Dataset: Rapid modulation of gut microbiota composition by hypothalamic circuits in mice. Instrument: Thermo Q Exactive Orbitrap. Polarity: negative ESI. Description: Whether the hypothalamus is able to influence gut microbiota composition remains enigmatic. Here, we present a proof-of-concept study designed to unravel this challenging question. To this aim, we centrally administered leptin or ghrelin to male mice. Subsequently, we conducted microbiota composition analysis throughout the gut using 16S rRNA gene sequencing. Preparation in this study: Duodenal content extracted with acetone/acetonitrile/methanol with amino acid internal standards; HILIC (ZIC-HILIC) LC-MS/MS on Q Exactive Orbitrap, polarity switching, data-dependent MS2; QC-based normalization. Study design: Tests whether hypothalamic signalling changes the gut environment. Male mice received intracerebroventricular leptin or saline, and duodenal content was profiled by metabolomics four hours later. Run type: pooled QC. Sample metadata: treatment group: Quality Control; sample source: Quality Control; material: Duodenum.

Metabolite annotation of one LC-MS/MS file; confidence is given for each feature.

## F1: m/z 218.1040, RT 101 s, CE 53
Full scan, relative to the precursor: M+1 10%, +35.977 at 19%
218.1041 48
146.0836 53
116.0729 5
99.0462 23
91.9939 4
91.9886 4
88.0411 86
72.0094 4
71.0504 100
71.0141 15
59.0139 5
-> [M-H]-, C9H17NO5, CC(C)(CO)C(O)C(=O)NCCC(=O)O, pantothenic acid [level 2] A positional isomer or stereoisomer could give the same spectrum.
Fragment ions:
  m/z 59.0139 C2H3O2- acetate or sugar cross-ring ion
  m/z 71.0141 C3H3O2- (C6H13NO3 lost)
  m/z 71.0504 C4H7O- (piece *C(C)(C)CO)
  m/z 72.0094 C2H2NO2- (C7H14O3 lost)
  m/z 88.0411 C3H6NO2- (C6H10O3 lost)
  m/z 99.0462 C5H7O2- (C4H9NO3 lost)
  m/z 218.1041 precursor

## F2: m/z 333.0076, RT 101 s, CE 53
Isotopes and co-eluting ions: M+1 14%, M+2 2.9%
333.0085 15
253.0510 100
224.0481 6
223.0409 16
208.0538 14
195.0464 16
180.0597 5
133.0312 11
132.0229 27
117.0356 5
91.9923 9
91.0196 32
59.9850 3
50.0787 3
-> Likely formula C15H10O7S ([M-H]-, ion C15H9O7S-).
Candidates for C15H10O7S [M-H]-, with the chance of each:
  [3-(4-hydroxyphenyl)-4-oxochromen-7-yl] hydrogen sulfate, O=c1c(-c2ccc(O)cc2)coc2cc(OS(=O)(=O)O)ccc12, p=0.06
  Daidzein 4'-sulfate, O=c1c(-c2ccc(OS(=O)(=O)O)cc2)coc2cc(O)ccc12, p=0.06
  other, p=0.88
Fragment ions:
  m/z 117.0356 C8H5O-
  m/z 195.0464 C13H7O2- (C2H2O5S lost)
  m/z 208.0538 C14H8O2-•
  m/z 253.0510 C15H9O4- (SO3 lost)
  m/z 333.0085 precursor

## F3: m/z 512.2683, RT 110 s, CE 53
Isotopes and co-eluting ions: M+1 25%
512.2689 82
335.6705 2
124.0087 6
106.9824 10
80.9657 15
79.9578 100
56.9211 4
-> Likely formula C26H43NO7S ([M-H]-, ion C26H42NO7S-). Likely class: Steroids and steroid derivatives.
Candidates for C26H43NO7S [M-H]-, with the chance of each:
  CC(C=CC(=O)NCCS(=O)(=O)O)C1CCC2C3C(O)C(O)C4CC(O)CCC4(C)C3CCC12C, p=0.09
  CC(CCC(=O)NCCS(=O)(=O)O)C1CCC2C3C(O)C=C4CC(O)CCC4(C)C3CC(O)C12C (in silico), p=0.04
  other, p=0.87
Fragment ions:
  m/z 80.9657 HO3S-
  m/z 512.2689 precursor

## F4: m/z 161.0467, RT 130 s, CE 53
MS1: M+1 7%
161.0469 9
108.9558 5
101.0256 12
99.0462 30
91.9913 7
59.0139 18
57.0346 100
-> Composition C6H9O5-; not identified further.
Fragment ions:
  m/z 57.0346 C3H5O- (C3H4O4 lost)
  m/z 59.0139 C2H3O2- (C4H6O3 lost)
  m/z 99.0462 C5H7O2- (CH2O3 lost)
  m/z 161.0469 precursor

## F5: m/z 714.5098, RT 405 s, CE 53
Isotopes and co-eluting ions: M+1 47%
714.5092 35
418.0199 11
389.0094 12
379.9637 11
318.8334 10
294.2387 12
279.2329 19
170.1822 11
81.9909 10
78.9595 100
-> Unassigned.

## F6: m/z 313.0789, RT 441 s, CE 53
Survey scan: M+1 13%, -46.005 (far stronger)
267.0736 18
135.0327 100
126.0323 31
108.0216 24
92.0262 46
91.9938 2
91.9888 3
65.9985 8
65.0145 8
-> Composition C11H13N4O7-; not identified further.
Fragment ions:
  m/z 65.0145 C3HN2-
  m/z 65.9985 C3NO-
  m/z 92.0262 C4H2N3-
  m/z 108.0216 C6H4O2-•
  m/z 126.0323 C6H6O3-•
  m/z 135.0327 C7H5NO2-•
  m/z 267.0736 C10H11N4O5- (CH2O2 lost)

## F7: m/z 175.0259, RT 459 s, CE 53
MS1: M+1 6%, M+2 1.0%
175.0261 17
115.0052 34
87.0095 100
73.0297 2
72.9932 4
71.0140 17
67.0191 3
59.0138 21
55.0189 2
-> Composition C6H7O6-; not identified further.
Fragment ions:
  m/z 59.0138 C2H3O2- (C4H4O4 lost)
  m/z 71.0140 C3H3O2- (C3H4O4 lost)
  m/z 72.9932 C2HO3- (C4H6O3 lost)
  m/z 87.0095 C3H3O3- (C3H4O3 lost)
  m/z 175.0261 precursor

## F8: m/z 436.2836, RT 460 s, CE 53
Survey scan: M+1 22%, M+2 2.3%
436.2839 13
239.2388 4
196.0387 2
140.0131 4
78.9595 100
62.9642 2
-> Likely formula C21H44NO6P ([M-H]-, ion C21H43NO6P-).
Fragment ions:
  m/z 78.9595 O3P-
  m/z 239.2388 C16H31O- (C5H12NO5P lost)
  m/z 436.2839 precursor

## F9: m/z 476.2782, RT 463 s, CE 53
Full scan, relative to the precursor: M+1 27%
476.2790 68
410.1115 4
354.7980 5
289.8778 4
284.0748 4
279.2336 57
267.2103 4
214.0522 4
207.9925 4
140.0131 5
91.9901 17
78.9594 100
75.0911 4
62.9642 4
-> Fragments are those of a lysophosphatidylethanolamine. Mass fits LPE 18:2, C23H44NO7P, as [M-H]-. The chain is known only by its carbons and double bonds.
Fragment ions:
  m/z 78.9594 O3P-
  m/z 214.0522 C12H8NO3-
  m/z 279.2336 C18H31O2- (C5H12NO5P lost)
  m/z 476.2790 precursor

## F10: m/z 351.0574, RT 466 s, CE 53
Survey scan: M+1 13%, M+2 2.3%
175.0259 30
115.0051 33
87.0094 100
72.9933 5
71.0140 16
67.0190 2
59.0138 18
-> Composition C12H15O12-; not identified further.
Fragment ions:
  m/z 59.0138 C2H3O2-
  m/z 71.0140 C3H3O2-
  m/z 72.9933 C2HO3-
  m/z 87.0094 C3H3O3-
  m/z 175.0259 C6H7O6- (C6H8O6 lost)

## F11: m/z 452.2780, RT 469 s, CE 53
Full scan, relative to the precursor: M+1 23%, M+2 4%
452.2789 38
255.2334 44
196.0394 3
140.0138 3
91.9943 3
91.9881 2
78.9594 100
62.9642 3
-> [M-H]- of LPE 16:0, C21H44NO7P (rule-based lipid annotation). Branching and the place of the chain on the backbone are not determined.
Fragment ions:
  m/z 78.9594 O3P-
  m/z 255.2334 C16H31O2- (C5H12NO5P lost)
  m/z 452.2789 precursor

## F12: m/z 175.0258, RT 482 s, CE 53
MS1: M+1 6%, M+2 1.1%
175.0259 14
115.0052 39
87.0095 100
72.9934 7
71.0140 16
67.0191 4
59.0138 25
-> Composition C6H7O6-; not identified further.
Fragment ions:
  m/z 59.0138 C2H3O2- (C4H4O4 lost)
  m/z 67.0191 C4H3O- (C2H4O5 lost)
  m/z 71.0140 C3H3O2- (C3H4O4 lost)
  m/z 72.9934 C2HO3- (C4H6O3 lost)
  m/z 87.0095 C3H3O3- (C3H4O3 lost)
  m/z 175.0259 precursor

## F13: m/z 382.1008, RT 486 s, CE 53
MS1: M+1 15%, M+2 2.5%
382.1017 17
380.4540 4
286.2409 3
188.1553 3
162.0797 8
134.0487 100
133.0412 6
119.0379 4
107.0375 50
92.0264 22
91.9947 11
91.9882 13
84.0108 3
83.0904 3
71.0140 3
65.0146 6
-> Composition C14H16N5O8-; not identified further.
Candidates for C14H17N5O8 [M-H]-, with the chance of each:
  S-N6-succinyladenosine, O=C(O)CC(Nc1ncnc2c1ncn2C1OC(CO)C(O)C1O)C(=O)O, p=0.37
  other, p=0.63
Fragment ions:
  m/z 65.0146 C3HN2-
  m/z 92.0264 C4H2N3-
  m/z 107.0375 C6H5NO-•
  m/z 133.0412 C7H5N2O-
  m/z 134.0487 C7H6N2O-•
  m/z 382.1017 precursor

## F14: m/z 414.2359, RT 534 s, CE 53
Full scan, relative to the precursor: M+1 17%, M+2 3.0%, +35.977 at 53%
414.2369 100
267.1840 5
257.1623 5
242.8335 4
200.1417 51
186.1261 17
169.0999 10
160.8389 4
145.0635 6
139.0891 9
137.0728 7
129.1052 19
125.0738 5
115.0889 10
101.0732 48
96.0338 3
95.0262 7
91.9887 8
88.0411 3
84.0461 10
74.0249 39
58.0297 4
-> Likely formula C18H33N5O6 ([M-H]-, ion C18H32N5O6-).
Candidates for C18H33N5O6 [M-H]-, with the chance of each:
  CCC(C)C(N)C(=O)NCC(=O)NC(C(=O)NC(C)C(=O)NCC(=O)O)C(C)C, p=0.15
  CC(NC(=O)C(N)C(C)C)C(=O)NC(C(=O)NC(C)C(=O)NCC(=O)O)C(C)C, p=0.07
  CC(C)CC(N)C(=O)NCC(=O)NC(C(=O)NC(C)C(=O)NCC(=O)O)C(C)C (in silico), p=0.03
  other, p=0.75
Fragment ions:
  m/z 58.0297 C2H4NO-
  m/z 74.0249 C2H4NO2-
  m/z 84.0461 C4H6NO-
  m/z 88.0411 C3H6NO2-
  m/z 95.0262 C4H3N2O-
  m/z 101.0732 C4H9N2O-
  m/z 137.0728 C7H9N2O-
  m/z 257.1623 C11H21N4O3- (C7H11NO3 lost)
  m/z 414.2369 precursor

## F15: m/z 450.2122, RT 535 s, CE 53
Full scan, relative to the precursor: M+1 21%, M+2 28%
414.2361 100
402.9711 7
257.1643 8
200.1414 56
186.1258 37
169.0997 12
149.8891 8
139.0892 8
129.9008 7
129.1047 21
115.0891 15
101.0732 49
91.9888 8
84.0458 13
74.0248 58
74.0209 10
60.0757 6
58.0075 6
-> Likely formula C18H33N5O6 ([M+Cl]-, ion C18H33ClN5O6-).
Candidates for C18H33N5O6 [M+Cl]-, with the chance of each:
  CCC(C)C(N)C(=O)NCC(=O)NC(C(=O)NC(C)C(=O)NCC(=O)O)C(C)C, p=0.10
  CC(C)CC(N)C(=O)NCC(=O)NC(C(=O)NC(C)C(=O)NCC(=O)O)C(C)C (in silico), p=0.08
  other, p=0.82
Fragment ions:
  m/z 74.0248 C2H4NO2-
  m/z 84.0458 C4H6NO-
  m/z 186.1258 C8H16N3O2-
  m/z 200.1414 C9H18N3O2-
  m/z 414.2361 C18H32N5O6- (HCl lost)

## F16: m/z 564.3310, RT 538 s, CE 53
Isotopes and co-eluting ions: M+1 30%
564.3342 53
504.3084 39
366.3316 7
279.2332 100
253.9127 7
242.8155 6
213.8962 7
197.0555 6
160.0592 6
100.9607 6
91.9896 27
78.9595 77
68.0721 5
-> Level 3: LPC 18:2 | C26H50NO7P | [M+HCOO]-. Double-bond position and branching are not determined.
Fragment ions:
  m/z 78.9595 O3P-
  m/z 279.2332 C18H31O2-
  m/z 564.3342 precursor

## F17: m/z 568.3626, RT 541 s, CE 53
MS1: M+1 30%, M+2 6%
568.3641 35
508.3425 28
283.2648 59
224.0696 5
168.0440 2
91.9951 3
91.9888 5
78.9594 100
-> Lipid: LPC 18:0 (C26H54NO7P, [M+HCOO]-).
Fragment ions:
  m/z 78.9594 O3P-
  m/z 224.0696 C7H15NO5P-
  m/z 283.2648 C18H35O2-
  m/z 508.3425 C25H51NO7P- (C2H4O2 lost)
  m/z 568.3641 precursor

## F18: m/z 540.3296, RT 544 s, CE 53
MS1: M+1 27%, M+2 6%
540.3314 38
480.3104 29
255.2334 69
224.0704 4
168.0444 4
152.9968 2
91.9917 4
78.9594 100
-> Level 3: LPC 16:0 | C24H50NO7P | [M+HCOO]-. Branching and the place of the chain on the backbone are not determined.
Fragment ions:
  m/z 78.9594 O3P-
  m/z 224.0704 C7H15NO5P-
  m/z 255.2334 C16H31O2-
  m/z 480.3104 C23H47NO7P- (C2H4O2 lost)
  m/z 540.3314 precursor

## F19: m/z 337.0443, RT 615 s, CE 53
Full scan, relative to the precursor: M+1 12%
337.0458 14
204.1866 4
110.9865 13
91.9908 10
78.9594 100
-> Likely formula C10H15N2O9P ([M-H]-, ion C10H14N2O9P-). Likely class: Pyrimidine nucleotides.
Candidates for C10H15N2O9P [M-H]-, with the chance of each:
  COP(=O)(O)OCC1OC(n2ccc(=O)[nH]c2=O)C(O)C1O, p=0.48
  COP(=O)(O)OC1C(CO)OC(n2ccc(=O)[nH]c2=O)C1O, p=0.03
  other, p=0.49
Fragment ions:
  m/z 78.9594 O3P-
  m/z 337.0458 precursor

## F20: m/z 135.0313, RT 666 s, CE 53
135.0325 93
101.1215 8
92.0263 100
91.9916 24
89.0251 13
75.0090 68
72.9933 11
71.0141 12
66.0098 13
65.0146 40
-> Composition C5H3N4O-; not identified further.
Fragment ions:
  m/z 65.0146 C3HN2- (C2H2N2O lost)
  m/z 92.0263 C4H2N3- (HNCO lost)
  m/z 135.0325 precursor

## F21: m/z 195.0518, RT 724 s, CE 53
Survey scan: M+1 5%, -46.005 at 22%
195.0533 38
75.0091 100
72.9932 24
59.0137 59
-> Composition C6H11O7-; not identified further.
Fragment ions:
  m/z 59.0137 C2H3O2- (C4H8O5 lost)
  m/z 72.9932 C2HO3- (C4H10O4 lost)
  m/z 75.0091 C2H3O3- (C4H8O4 lost)
  m/z 195.0533 precursor

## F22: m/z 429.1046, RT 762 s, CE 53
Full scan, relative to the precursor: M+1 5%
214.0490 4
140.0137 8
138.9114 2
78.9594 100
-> Composition C10H27N2O12P2-; not identified further.
Candidates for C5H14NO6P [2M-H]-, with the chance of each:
  glycerol-3-phosphoethanolamine, NCCOP(=O)(O)OCC(O)CO, p=0.30
  other, p=0.70
Fragment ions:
  m/z 78.9594 O3P-
  m/z 214.0490 C5H13NO6P-

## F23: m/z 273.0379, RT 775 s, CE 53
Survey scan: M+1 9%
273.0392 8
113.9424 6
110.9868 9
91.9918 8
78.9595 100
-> Likely formula C7H15O9P ([M-H]-, ion C7H14O9P-).
Candidates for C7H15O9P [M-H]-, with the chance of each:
  COP(=O)(O)OC1C(O)C(O)C(O)C(O)C1O, p=0.48
  COP(=O)(O)OC1OC(CO)C(O)C(O)C1O, p=0.09
  COC1C(O)C(O)C(O)C(O)C1OP(=O)(O)O, p=0.04
  other, p=0.39
Fragment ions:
  m/z 78.9595 O3P- (C7H14O6 lost)
  m/z 273.0392 precursor

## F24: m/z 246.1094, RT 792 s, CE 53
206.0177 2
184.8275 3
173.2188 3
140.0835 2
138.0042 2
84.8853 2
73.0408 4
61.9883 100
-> Composition C9H16N3O5-; not identified further.

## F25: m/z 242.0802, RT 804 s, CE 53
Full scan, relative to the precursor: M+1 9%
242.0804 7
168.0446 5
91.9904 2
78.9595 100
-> Likely formula C7H18NO6P ([M-H]-, ion C7H17NO6P-). Likely class: Organic phosphoric acids and derivatives.
Candidates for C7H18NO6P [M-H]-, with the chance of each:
  CN(C)CCOP(=O)(O)OCC(O)CO, p=0.30
  other, p=0.70
Fragment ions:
  m/z 78.9595 O3P- (C7H17NO3 lost)
  m/z 242.0804 precursor

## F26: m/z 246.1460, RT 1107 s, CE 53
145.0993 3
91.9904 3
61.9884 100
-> Composition C10H20N3O4-; not identified further.

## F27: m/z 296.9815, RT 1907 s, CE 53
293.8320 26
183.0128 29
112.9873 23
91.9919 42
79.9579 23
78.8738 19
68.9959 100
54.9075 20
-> Composition C5H4F6NaO6-; not identified further. Another ion of the same compound would help confirm this.
